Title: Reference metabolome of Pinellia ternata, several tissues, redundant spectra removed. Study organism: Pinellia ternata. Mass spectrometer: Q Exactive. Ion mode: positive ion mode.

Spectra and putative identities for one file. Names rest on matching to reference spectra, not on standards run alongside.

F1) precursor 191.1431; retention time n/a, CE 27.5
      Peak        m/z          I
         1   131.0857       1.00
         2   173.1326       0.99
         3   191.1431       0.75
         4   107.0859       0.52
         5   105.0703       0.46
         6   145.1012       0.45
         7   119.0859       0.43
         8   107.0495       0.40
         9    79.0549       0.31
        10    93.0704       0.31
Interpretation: The ion is C13H19O+. (p = 1.00).
Peaks: 79.0549 C6H7+; 93.0704 C7H9+; 105.0703 C8H9+; 107.0495 C7H7O+; 107.0859 C8H11+; 119.0859 C9H11+; 131.0857 C10H11+; 145.1012 C11H13+; 173.1326 C13H17+; 191.1431 C13H19O+ (precursor)

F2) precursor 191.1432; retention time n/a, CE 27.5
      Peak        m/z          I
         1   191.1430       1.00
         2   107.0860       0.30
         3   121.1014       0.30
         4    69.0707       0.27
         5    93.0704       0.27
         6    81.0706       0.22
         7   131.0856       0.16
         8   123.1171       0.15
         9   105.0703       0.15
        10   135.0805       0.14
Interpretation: The ion is C13H19O+. (p = 1.00).
Peaks: 69.0707 C5H9+; 81.0706 C6H9+; 93.0704 C7H9+; 105.0703 C8H9+; 107.0860 C8H11+; 121.1014 C9H13+; 123.1171 C9H15+; 131.0856 C10H11+; 135.0805 C9H11O+; 191.1430 C13H19O+ (precursor)

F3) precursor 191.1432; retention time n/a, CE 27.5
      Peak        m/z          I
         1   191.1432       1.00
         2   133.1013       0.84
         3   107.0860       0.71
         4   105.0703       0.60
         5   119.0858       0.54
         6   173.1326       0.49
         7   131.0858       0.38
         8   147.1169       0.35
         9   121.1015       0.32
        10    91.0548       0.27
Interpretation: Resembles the [M+H-2H2O]+ spectrum of Dihydrojasmonic Acid (CCCCCC1C(=O)CCC1CC(=O)O, m/z 177.1274); the precursor differs by +CH2. (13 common, 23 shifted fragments) Ion formula C13H19O+. Probably one more CH2 (methylated form or homolog); the site is not known. Treat the relationship as a lead only.
Peaks: 91.0548 C7H7+; 105.0703 C8H9+; 107.0860 C8H11+; 119.0858 C9H11+; 121.1015 C9H13+; 131.0858 C10H11+; 133.1013 C10H13+; 147.1169 C11H15+; 173.1326 C13H17+; 191.1432 C13H19O+ (precursor)

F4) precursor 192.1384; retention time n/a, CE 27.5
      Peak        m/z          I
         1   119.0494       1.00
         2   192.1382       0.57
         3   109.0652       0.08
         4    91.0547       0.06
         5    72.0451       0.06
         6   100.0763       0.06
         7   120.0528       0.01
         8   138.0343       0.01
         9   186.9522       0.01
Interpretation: The ion is C12H18NO+. (p = 1.00).
Peaks: 72.0451 C3H6NO+; 91.0547 C7H7+; 100.0763 C5H10NO+; 109.0652 C7H9O+; 119.0494 C8H7O+; 192.1382 C12H18NO+ (precursor)

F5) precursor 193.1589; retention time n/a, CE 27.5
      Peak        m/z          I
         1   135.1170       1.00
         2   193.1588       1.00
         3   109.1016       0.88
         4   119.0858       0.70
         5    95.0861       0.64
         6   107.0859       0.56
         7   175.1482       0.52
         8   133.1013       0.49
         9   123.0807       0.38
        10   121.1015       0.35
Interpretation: The ion is C13H21O+. (p = 1.00).
Peaks: 95.0861 C7H11+; 107.0859 C8H11+; 109.1016 C8H13+; 119.0858 C9H11+; 121.1015 C9H13+; 123.0807 C8H11O+; 133.1013 C10H13+; 135.1170 C10H15+; 175.1482 C13H19+; 193.1588 C13H21O+ (precursor)
Chance of each structure for C13H20O [M+H]+: 0.12 Ionone, CC(=O)C=CC1C(C)=CCCC1(C)C; 0.88 not listed

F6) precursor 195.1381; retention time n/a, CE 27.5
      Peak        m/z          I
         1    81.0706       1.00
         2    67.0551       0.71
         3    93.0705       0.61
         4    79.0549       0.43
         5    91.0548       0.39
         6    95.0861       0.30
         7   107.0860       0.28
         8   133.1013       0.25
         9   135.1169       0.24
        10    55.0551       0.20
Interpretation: The ion is C12H19O2+. (p = 1.00).
Peaks: 55.0551 C4H7+; 67.0551 C5H7+; 79.0549 C6H7+; 81.0706 C6H9+; 91.0548 C7H7+; 93.0705 C7H9+; 95.0861 C7H11+; 107.0860 C8H11+; 133.1013 C10H13+; 135.1169 C10H15+

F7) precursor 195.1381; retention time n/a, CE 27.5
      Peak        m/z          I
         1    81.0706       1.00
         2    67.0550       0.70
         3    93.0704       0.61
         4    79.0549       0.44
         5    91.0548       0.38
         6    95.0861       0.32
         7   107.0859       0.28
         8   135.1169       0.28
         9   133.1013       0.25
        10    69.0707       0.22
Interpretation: The ion is C12H19O2+. (p = 1.00).
Peaks: 67.0550 C5H7+; 69.0707 C5H9+; 79.0549 C6H7+; 81.0706 C6H9+; 91.0548 C7H7+; 93.0704 C7H9+; 95.0861 C7H11+; 107.0859 C8H11+; 133.1013 C10H13+; 135.1169 C10H15+

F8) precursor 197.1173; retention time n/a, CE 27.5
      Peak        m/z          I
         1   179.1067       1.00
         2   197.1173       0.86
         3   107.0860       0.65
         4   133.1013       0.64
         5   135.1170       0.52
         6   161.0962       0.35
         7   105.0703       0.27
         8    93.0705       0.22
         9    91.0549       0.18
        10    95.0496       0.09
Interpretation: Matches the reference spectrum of Loliolide. Formula C11H16O3, ion [M+H]+, structure CC1(C)CC(O)CC2(C)OC(=O)C=C12.
Peaks: 91.0549 C7H7+; 93.0705 C7H9+; 95.0496 C6H7O+; 105.0703 C8H9+; 107.0860 C8H11+; 133.1013 C10H13+; 135.1170 C10H15+; 161.0962 C11H13O+; 179.1067 C11H15O2+; 197.1173 C11H17O3+ (precursor)

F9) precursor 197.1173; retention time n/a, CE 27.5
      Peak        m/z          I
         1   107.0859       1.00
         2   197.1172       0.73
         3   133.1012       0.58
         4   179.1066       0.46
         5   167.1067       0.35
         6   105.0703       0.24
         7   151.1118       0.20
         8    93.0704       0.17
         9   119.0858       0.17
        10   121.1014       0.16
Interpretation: [M+H]+ of C11H16O3. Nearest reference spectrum Loliolide, CC1(C)CC(O)CC2(C)OC(=O)C=C12; the fit is partial, so an isomer is as likely. Compound class: Organoheterocyclic compounds > Benzofurans.
Peaks: 93.0704 C7H9+; 105.0703 C8H9+; 107.0859 C8H11+; 119.0858 C9H11+; 133.1012 C10H13+; 151.1118 C10H15O+; 179.1066 C11H15O2+; 197.1172 C11H17O3+ (precursor)

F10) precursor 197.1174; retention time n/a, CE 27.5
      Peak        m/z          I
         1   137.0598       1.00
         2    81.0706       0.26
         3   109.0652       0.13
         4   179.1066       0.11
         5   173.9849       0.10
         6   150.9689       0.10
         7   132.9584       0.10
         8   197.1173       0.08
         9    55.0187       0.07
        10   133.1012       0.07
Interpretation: The ion is C11H17O3+. (p = 1.00).
Peaks: 55.0187 C3H3O+; 81.0706 C6H9+; 109.0652 C7H9O+; 133.1012 C10H13+; 137.0598 C8H9O2+; 179.1066 C11H15O2+; 197.1173 C11H17O3+ (precursor)

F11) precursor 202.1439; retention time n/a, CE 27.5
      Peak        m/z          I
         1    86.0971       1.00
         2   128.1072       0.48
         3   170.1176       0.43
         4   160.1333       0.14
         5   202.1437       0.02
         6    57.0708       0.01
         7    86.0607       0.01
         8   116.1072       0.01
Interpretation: The ion is C10H20NO3+. (p = 1.00).
Peaks: 86.0971 C5H12N+; 128.1072 C7H14NO+; 160.1333 C8H18NO2+; 170.1176 C9H16NO2+; 202.1437 C10H20NO3+ (precursor)

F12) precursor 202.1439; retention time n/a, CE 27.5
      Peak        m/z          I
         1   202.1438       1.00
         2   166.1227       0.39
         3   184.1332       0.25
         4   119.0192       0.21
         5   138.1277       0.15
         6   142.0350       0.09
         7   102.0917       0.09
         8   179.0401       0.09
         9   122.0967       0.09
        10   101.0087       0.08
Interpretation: The ion is C10H20NO3+. (p = 0.99).
Peaks: 102.0917 C5H12NO+; 122.0967 C8H12N+; 138.1277 C9H16N+; 166.1227 C10H16NO+; 184.1332 C10H18NO2+; 202.1438 C10H20NO3+ (precursor)

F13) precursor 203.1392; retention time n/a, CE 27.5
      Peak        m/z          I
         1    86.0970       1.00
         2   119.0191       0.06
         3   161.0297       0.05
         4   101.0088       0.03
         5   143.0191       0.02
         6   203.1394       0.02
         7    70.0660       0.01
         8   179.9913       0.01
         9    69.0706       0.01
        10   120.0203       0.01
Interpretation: Ion C9H19N2O3+, likely [M+H]+ of C9H18N2O3; structure open. Likely class: Carboxylic acids and derivatives. (p = 0.97).
Peaks: 86.0970 C5H12N+; 203.1394 C9H19N2O3+ (precursor)
Chance of each structure for C9H18N2O3 [M+H]+: 0.24 Ala-Ile, CCC(C)C(NC(=O)C(C)N)C(=O)O; 0.04 Ala-Leu, CC(C)CC(NC(=O)C(C)N)C(=O)O; 0.72 not listed

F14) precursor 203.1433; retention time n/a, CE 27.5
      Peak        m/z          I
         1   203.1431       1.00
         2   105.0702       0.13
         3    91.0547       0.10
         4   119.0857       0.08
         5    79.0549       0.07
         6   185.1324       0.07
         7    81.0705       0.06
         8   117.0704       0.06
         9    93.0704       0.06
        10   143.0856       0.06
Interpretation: The ion is C14H19O+. (p = 1.00).
Peaks: 79.0549 C6H7+; 81.0705 C6H9+; 91.0547 C7H7+; 93.0704 C7H9+; 105.0702 C8H9+; 117.0704 C9H9+; 119.0857 C9H11+; 143.0856 C11H11+; 185.1324 C14H17+; 203.1431 C14H19O+ (precursor)

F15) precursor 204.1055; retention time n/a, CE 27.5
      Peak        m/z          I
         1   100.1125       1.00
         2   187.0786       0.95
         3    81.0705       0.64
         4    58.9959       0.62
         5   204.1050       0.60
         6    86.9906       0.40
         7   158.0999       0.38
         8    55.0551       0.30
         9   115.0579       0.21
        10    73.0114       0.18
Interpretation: Ion C9H18NO2S+, likely [M+H]+ of C9H17NO2S; structure open. Likely class: Carboxylic acids and derivatives. (p = 0.99).
Peaks: 55.0551 C4H7+; 58.9959 C2H3S+; 73.0114 C3H5S+; 81.0705 C6H9+; 86.9906 C3H3OS+; 100.1125 C6H14N+; 115.0579 C6H11S+; 158.0999 C8H16NS+; 187.0786 C9H15O2S+; 204.1050 C9H18NO2S+ (precursor)
Chance of each structure for C9H17NO2S [M+H]+: 0.27 2-pentyl-1,3-thiazolidine-4-carboxylic acid, CCCCCC1NC(C(=O)O)CS1; 0.12 2-pentan-2-yl-1,3-thiazolidine-4-carboxylic acid, CCCC(C)C1NC(C(=O)O)CS1; 0.04 CC(C)CCC1NC(C(=O)O)CS1 (in silico); 0.03 CCC(C)CC1NC(C(=O)O)CS1 (in silico); 0.54 not listed

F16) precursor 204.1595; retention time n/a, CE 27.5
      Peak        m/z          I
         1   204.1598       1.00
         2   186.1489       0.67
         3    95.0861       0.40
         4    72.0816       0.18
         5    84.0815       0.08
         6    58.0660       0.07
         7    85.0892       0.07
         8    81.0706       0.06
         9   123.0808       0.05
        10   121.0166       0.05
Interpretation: The ion is C10H22NO3+. (p = 0.99).
Peaks: 58.0660 C3H8N+; 72.0816 C4H10N+; 81.0706 C6H9+; 84.0815 C5H10N+; 95.0861 C7H11+; 123.0808 C8H11O+; 186.1489 C10H20NO2+; 204.1598 C10H22NO3+ (precursor)

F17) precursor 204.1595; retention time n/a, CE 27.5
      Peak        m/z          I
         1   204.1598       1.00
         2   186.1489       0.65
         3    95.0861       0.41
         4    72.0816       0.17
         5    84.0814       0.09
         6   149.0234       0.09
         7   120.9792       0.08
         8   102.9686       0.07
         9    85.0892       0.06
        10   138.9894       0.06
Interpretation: The ion is C10H22NO3+. (p = 0.99).
Peaks: 72.0816 C4H10N+; 84.0814 C5H10N+; 95.0861 C7H11+; 186.1489 C10H20NO2+; 204.1598 C10H22NO3+ (precursor)

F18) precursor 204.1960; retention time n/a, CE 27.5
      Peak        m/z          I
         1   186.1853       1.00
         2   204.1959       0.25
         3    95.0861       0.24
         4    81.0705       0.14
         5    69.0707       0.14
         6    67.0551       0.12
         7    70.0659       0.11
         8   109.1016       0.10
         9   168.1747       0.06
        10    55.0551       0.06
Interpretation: Ion C11H26NO2+, likely [M+H]+ of C11H25NO2; structure open. (p = 0.99).
Peaks: 55.0551 C4H7+; 67.0551 C5H7+; 69.0707 C5H9+; 70.0659 C4H8N+; 81.0705 C6H9+; 95.0861 C7H11+; 109.1016 C8H13+; 168.1747 C11H22N+; 186.1853 C11H24NO+; 204.1959 C11H26NO2+ (precursor)

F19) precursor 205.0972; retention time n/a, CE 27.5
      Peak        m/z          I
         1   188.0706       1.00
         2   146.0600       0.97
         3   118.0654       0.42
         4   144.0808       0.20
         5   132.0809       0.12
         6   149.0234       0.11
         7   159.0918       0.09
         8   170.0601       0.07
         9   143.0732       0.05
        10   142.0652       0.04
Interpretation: C11H12N2O2, seen as [M+H]+. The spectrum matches Tryptophan, NC(Cc1c[nH]c2ccccc12)C(=O)O (MSI level 2). Class: Organoheterocyclic compounds / Indoles and derivatives.
Peaks: 118.0654 C8H8N+ (piece *c1c[nH]c2ccccc12); 132.0809 C9H10N+ (piece *Cc1c[nH]c2ccccc12); 142.0652 C10H8N+; 144.0808 C10H10N+; 146.0600 C9H8NO+; 159.0918 C10H11N2+ tryptophan immonium; 170.0601 C11H8NO+; 188.0706 C11H10NO2+

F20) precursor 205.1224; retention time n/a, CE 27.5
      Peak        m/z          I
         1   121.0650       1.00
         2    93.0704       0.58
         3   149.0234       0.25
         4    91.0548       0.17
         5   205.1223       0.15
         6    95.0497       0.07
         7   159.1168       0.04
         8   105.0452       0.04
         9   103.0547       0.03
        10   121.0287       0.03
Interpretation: The ion is C13H17O2+. (p = 1.00).
Peaks: 91.0548 C7H7+; 93.0704 C7H9+; 95.0497 C6H7O+; 121.0650 C8H9O+; 205.1223 C13H17O2+ (precursor)
